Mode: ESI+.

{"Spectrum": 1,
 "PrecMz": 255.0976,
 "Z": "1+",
 "peak_list": [[255.0977,432,"C11H15N2O5+ (precursor)"],[239.0744,1279],[238.0710,9999,"C11H12NO5+ loss of NH3"],[237.0869,3515,"C11H13N2O4+ loss of H2O"],[220.0604,667,"C11H10NO4+ loss of H2O + NH3"],[219.0764,608,"C11H11N2O3+ loss of 2 H2O"],[194.0816,460,"C10H12NO3+ loss of CH3NO2"],[138.0189,1038,"C6H4NO3+ loss of C5H11NO2"],[101.0598,1318,"C5H9O2+ loss of C6H6N2O3"],[55.0547,449,"C4H7+"]]}
Assignment: The ion is C11H15N2O5+. Estimated probability 1.00. Elutes at 136 s.

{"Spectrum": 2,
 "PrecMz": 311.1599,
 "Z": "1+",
 "peak_list": [[311.1601,9999,"C15H23N2O5+ (precursor)"],[294.1537,100],[293.1495,433,"C15H21N2O4+ loss of H2O"],[251.1389,883,"C13H19N2O3+ loss of C2H4O2"],[233.1284,276,"C13H17N2O2+ loss of C2H6O3"],[212.1114,134],[211.1079,1008,"C10H15N2O3+ loss of C5H8O2"],[194.1009,84],[193.0975,765,"C10H13N2O2+ loss of C5H10O3"],[190.0867,103,"C11H12NO2+ loss of C4H11NO3"],[151.0867,315,"C8H11N2O+ loss of C7H12O4"],[149.0709,108,"C8H9N2O+ loss of C7H14O4"],[112.0393,86,"C5H6NO2+ loss of C10H17NO3"],[111.0553,102,"C5H7N2O+"],[101.0598,537,"C5H9O2+"],[83.0493,170,"C5H7O+"],[70.0654,101,"C4H8N+"],[55.0547,393,"C4H7+"]]}
Assignment: Tentative composition C15H23N2O5+. Estimated probability 0.68. Elutes at 136 s.
Possible structures for C15H22N2O5 [M+H]+ (probability): 5-[[3-(4-carboxybutoxy)-2-pyridinyl]amino]pentanoic acid, O=C(O)CCCCNc1ncccc1OCCCCC(=O)O 31%; O=C(O)CCCCN(CCCCC(=O)O)c1ncccc1O (in silico) 3%; other 66%

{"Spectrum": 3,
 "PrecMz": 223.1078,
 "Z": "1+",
 "peak_list": [[223.1075,2318,"C11H15N2O3+ (precursor)"],[206.1179,749],[206.1011,878],[205.0972,5917,"C11H13N2O2+ loss of H2O"],[200.9727,630],[178.1058,1297],[177.9564,547],[177.1024,9999,"C10H13N2O+ loss of CH2O2"],[164.1071,858,"C10H14NO+ loss of CHNO2"],[162.1104,565],[161.1073,6518,"C10H13N2+ loss of CH2O3"],[159.0916,992,"C10H11N2+ loss of CH2O2 + H2O"],[155.9748,949],[144.0810,4011,"C10H10N+ loss of CH5NO3"],[137.0712,673,"C7H9N2O+ loss of C4H6O2"],[113.9639,562],[110.0601,1255,"C6H8NO+ loss of C5H7NO2"],[101.0597,640,"C5H9O2+ loss of C6H6N2O"]]}
Assignment: Ion C11H15N2O3+, likely [M+H]+ of C11H14N2O3; structure open. Estimated probability 0.74. Elutes at 137 s.

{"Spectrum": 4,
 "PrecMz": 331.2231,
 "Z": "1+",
 "peak_list": [[331.2224,2710,"C16H31N2O5+ (precursor)"],[232.0965,684],[182.1178,793,"C10H16NO2+ loss of C6H15NO3"],[173.1367,821],[172.1332,9999,"C9H18NO2+ loss of C7H13NO3"],[154.1227,3584,"C9H16NO+ loss of C7H15NO4"],[153.0547,777,"C8H9O3+ loss of C8H22N2O2"],[149.0599,400,"C9H9O2+ loss of C7H22N2O3"],[101.0598,1562,"C5H9O2+"],[100.0757,529,"C5H10NO+"],[86.0965,1045,"C5H12N+"],[84.0809,602,"C5H10N+"],[72.0810,3857,"C4H10N+"],[70.0654,622,"C4H8N+"],[55.0547,1036,"C4H7+"]]}
Assignment: Ion C16H31N2O5+, likely [M+H]+ of C16H30N2O5; structure open. Likely class: Carboxylic acids and derivatives. Estimated probability 0.92. Elutes at 139 s.

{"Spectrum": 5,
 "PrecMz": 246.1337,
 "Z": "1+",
 "peak_list": [[211.1330,773],[200.1282,545,"C10H18NO3+ loss of CH2O2"],[163.0793,475],[162.0760,6161,"C6H12NO4+ loss of C5H8O"],[153.0910,614,"C9H13O2+ loss of C2H7NO3"],[148.1121,564,"C10H14N+ loss of CH6O5"],[145.0690,705],[144.0656,9999,"C6H10NO3+ loss of C5H10O2"],[124.0871,1230],[116.0707,3432,"C5H10NO2+ loss of C6H10O3"],[99.0440,841,"C5H7O2+ loss of C6H13NO3"],[98.0600,2898,"C5H8NO+ loss of C6H12O4"],[95.0491,723,"C6H7O+ loss of C5H13NO4"],[86.0965,1766,"C5H12N+ loss of C6H8O5"],[85.0648,1163,"C5H9O+ loss of C6H11NO4"],[57.0703,1455,"C4H9+ loss of C7H11NO5"]]}
Assignment: Ion C11H20NO5+, likely [M+H]+ of C11H19NO5; structure open. Likely class: Carboxylic acids and derivatives. Estimated probability 0.99. Elutes at 140 s.
Possible structures for C11H19NO5 [M+H]+ (probability): 2-(3-methylbutanoylamino)hexanedioic acid, CC(C)CC(=O)NC(CCCC(=O)O)C(=O)O (in silico) 5%; aminoadipic acid-C5:0, CCCCC(=O)NC(CCCC(=O)O)C(=O)O (in silico) 5%; other 90%

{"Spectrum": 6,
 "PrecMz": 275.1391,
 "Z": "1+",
 "peak_list": [[275.1386,2551,"C15H19N2O3+ (precursor)"],[176.0707,2451,"C10H10NO2+ loss of C5H9NO"],[132.0809,430,"C9H10N+ loss of C6H9NO3"],[101.0598,1013,"C5H9O2+ loss of C10H10N2O"],[83.0492,416,"C5H7O+ loss of C10H12N2O2"],[71.0687,579],[70.0654,9999,"C4H8N+"],[55.0547,549,"C4H7+"]]}
Assignment: Ion C15H19N2O3+, likely [M+H]+ of C15H18N2O3; structure open. Estimated probability 0.85. Elutes at 140 s.
Possible structures for C15H18N2O3 [M+H]+ (probability): O=C(O)C1Cc2ccccc2CN1C(=O)C1CCCN1 18%; O=C(O)C1Cc2ccccc2C(C(=O)C2CCCN2)N1 (in silico) 7%; other 75%

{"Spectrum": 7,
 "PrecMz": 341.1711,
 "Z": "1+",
 "peak_list": [[341.1712,906,"C16H25N2O6+ (precursor)"],[299.0548,1047],[283.0602,605],[199.1809,690],[183.0849,660],[182.0814,7206,"C9H12NO3+ loss of C7H13NO3"],[165.0740,1147],[164.0705,9999,"C9H10NO2+ loss of C7H15NO4"],[142.0865,1477,"C7H12NO2+ loss of C9H13NO4"],[136.0759,1286,"C8H10NO+"],[130.1089,521],[124.0758,1493,"C7H10NO+"],[116.0707,1525,"C5H10NO2+"],[113.0822,482],[86.0965,2240,"C5H12N+"],[84.0808,1103,"C5H10N+"],[72.0810,512,"C4H10N+"],[70.0654,1082,"C4H8N+"]]}
Assignment: Tentative composition C16H25N2O6+. Estimated probability 0.86. Elutes at 141 s.

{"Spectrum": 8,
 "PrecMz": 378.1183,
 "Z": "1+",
 "peak_list": [[345.0971,749],[343.0817,554,"C18H15O7+ loss of H2O + NH3"],[315.0859,954,"C17H15O6+ loss of CH5NO2"],[302.0739,2023],[301.0705,9999,"C16H13O6+ loss of C2H7NO2"],[284.0631,592],[283.0600,3881,"C16H11O5+ loss of C2H9NO3"],[269.0808,573,"C16H13O4+ loss of C2H7NO4"],[256.0682,849],[255.0651,5981,"C15H11O4+ loss of C3H9NO4"],[242.0574,1677,"C14H10O4+•"],[223.0600,931,"C11H11O5+ loss of C7H9NO3"],[181.0497,657,"C9H9O4+ loss of C9H11NO4"],[165.0549,570,"C9H9O3+"],[163.0390,1022,"C9H7O3+"],[139.0393,521,"C7H7O3+"],[123.0442,1857,"C7H7O2+"],[70.0654,585]]}
Assignment: Ion C18H20NO8+, likely [M+NH4]+ of C18H16O8; structure open. Estimated probability 0.96. Elutes at 142 s.

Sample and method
Species: Homo sapiens
Acquired on: Q Exactive
Sample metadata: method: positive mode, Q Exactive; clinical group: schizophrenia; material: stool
Title: Schizophrenia and aging study
Keywords: Metabolomics, Stool, LC/MS
Accession: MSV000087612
